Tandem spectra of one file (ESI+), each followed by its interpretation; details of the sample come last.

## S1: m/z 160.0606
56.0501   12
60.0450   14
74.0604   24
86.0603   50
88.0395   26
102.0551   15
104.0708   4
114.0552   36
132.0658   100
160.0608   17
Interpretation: Ion formula C6H10NO4+; adduct and structure open. Class: Carboxylic acids and derivatives. (p = 1.00). It comes off at 0.4 min.
Peak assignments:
  160.0608 precursor
  132.0658 C5H10NO3+ loss of CO
  114.0552 C5H8NO2+ loss of CH2O2
  104.0708 C4H10NO2+ loss of C2O2
  102.0551 C4H8NO2+ loss of C2H2O2
  88.0395 C3H6NO2+ loss of C3H4O2
  86.0603 C4H8NO+ loss of C2H2O3
  74.0604 C3H8NO+ loss of C3H2O3
  60.0450 C2H6NO+
  56.0501 C3H6N+

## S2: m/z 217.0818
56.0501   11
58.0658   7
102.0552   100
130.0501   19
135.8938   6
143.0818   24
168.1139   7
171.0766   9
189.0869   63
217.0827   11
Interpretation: C8H13N2O5+; most likely C8H12N2O5 as [M+H]+. No structure assigned. Class: Carboxylic acids and derivatives. (p = 0.80). It comes off at 0.6 min.
Peak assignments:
  217.0827 precursor
  189.0869 C7H13N2O4+ loss of CO
  171.0766 C7H11N2O3+ loss of CH2O2
  143.0818 C6H11N2O2+ loss of C2H2O3
  130.0501 C5H8NO3+ loss of C3H5NO2
  102.0552 C4H8NO2+
  58.0658 C3H8N+
  56.0501 C3H6N+
Possible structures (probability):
  2-[4-(carboxymethyl)-3-oxopiperazin-1-yl]acetic acid, O=C(O)CN1CCN(CC(=O)O)C(=O)C1 as [M+H]+, p=29%
  Ethylenediaminetriacetic acid, O=C(O)CNCCN(CC(=O)O)CC(=O)O as [M+H-H2O]+, p=18%
  something else, p=53%

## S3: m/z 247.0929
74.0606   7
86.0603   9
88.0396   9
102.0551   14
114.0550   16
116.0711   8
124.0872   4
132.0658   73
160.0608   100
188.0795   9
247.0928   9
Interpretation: Ion formula C9H15N2O6+; adduct and structure open. Class: Carboxylic acids and derivatives. (p = 1.00). It comes off at 0.6 min.
Peak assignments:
  247.0928 precursor
  160.0608 C6H10NO4+ loss of C3H5NO2
  132.0658 C5H10NO3+
  116.0711 C5H10NO2+
  114.0550 C5H8NO2+
  102.0551 C4H8NO2+
  88.0396 C3H6NO2+
  86.0603 C4H8NO+
  74.0606 C3H8NO+
Possible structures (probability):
  O=C(O)CN(CO)CCN(CC(=O)O)CC(=O)O as [M+H-H2O]+, p=17%
  C=[N+](CCN(CC(=O)O)CC(=O)O)CC(=O)O as [M]+, p=6%
  something else, p=77%

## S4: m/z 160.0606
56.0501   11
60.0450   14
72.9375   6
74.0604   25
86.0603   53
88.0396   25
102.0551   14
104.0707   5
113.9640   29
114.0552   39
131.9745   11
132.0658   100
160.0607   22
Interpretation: Ion formula C6H10NO4+; adduct and structure open. Class: Carboxylic acids and derivatives. (p = 1.00). It comes off at 0.9 min.
Peak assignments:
  160.0607 precursor
  132.0658 C5H10NO3+ loss of CO
  114.0552 C5H8NO2+ loss of CH2O2
  104.0707 C4H10NO2+ loss of C2O2
  102.0551 C4H8NO2+ loss of C2H2O2
  88.0396 C3H6NO2+ loss of C3H4O2
  86.0603 C4H8NO+ loss of C2H2O3
  74.0604 C3H8NO+ loss of C3H2O3
  60.0450 C2H6NO+
  56.0501 C3H6N+

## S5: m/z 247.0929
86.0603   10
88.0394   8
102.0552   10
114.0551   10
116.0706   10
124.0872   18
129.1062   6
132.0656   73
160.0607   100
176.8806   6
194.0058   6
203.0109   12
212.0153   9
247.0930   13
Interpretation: Ion formula C9H15N2O6+; adduct and structure open. Class: Carboxylic acids and derivatives. (p = 1.00). It comes off at 0.9 min.
Peak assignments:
  247.0930 precursor
  160.0607 C6H10NO4+ loss of C3H5NO2
  132.0656 C5H10NO3+
  116.0706 C5H10NO2+
  114.0551 C5H8NO2+
  102.0552 C4H8NO2+
  88.0394 C3H6NO2+
  86.0603 C4H8NO+
Possible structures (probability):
  O=C(O)CN(CO)CCN(CC(=O)O)CC(=O)O as [M+H-H2O]+, p=17%
  C=[N+](CCN(CC(=O)O)CC(=O)O)CC(=O)O as [M]+, p=6%
  something else, p=77%

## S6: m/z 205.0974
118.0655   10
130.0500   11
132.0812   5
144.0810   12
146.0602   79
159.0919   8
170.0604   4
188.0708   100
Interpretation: Neutral formula C11H12N2O2 ([M+H]+); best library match Tryptophan, SMILES c1ccc2[nH]cc(CC(N)C(=O)O)c2c1. Ambiguous: O=C(O)CNCc1c[nH]c2ccccc12 fits too. Belongs to Indoles and derivatives. It comes off at 0.9 min.
Peak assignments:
  188.0708 C11H10NO2+ loss of NH3
  170.0604 C11H8NO+ loss of H2O + NH3
  159.0919 C10H11N2+ loss of CH2O2
  146.0602 C9H8NO+ loss of C2H5NO
  144.0810 C10H10N+ loss of CH3NO2
  132.0812 C9H10N+ loss of C2H3NO2
  118.0655 C8H8N+ loss of C3H5NO2

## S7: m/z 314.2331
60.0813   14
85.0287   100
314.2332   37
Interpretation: Ion formula C17H32NO4+; adduct and structure open. Class: Fatty Acyls. (p = 0.93). It comes off at 3.1 min.
Peak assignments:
  314.2332 precursor
  85.0287 C4H5O2+
  60.0813 C3H10N+

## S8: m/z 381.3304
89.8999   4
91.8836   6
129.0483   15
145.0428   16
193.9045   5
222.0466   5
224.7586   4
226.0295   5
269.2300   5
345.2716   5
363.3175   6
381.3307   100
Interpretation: No annotation. It comes off at 6.3 min.

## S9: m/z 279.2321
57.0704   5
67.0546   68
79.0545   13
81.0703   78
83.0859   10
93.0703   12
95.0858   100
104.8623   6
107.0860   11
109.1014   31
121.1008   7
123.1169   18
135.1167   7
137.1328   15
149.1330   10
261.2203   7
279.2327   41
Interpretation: Ion formula C18H31O2+; adduct and structure open. Class: Fatty Acyls. (p = 1.00). It comes off at 6.5 min.
Peak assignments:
  279.2327 precursor
  261.2203 C18H29O+ loss of H2O
  149.1330 C11H17+
  137.1328 C10H17+
  135.1167 C10H15+
  123.1169 C9H15+
  121.1008 C9H13+
  109.1014 C8H13+
  107.0860 C8H11+
  95.0858 C7H11+
  93.0703 C7H9+
  83.0859 C6H11+
  81.0703 C6H9+
  79.0545 C6H7+
  67.0546 C5H7+
  57.0704 C4H9+

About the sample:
Species: Homo sapiens
MS platform: Q Exactive
Study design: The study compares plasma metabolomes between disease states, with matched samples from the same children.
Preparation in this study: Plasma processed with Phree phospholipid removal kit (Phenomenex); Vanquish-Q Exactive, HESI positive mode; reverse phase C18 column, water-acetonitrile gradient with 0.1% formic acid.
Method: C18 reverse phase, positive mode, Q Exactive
Extract: methanol-water 4:1
Material: blood plasma
Clinical group: other illness (unspecified)
Data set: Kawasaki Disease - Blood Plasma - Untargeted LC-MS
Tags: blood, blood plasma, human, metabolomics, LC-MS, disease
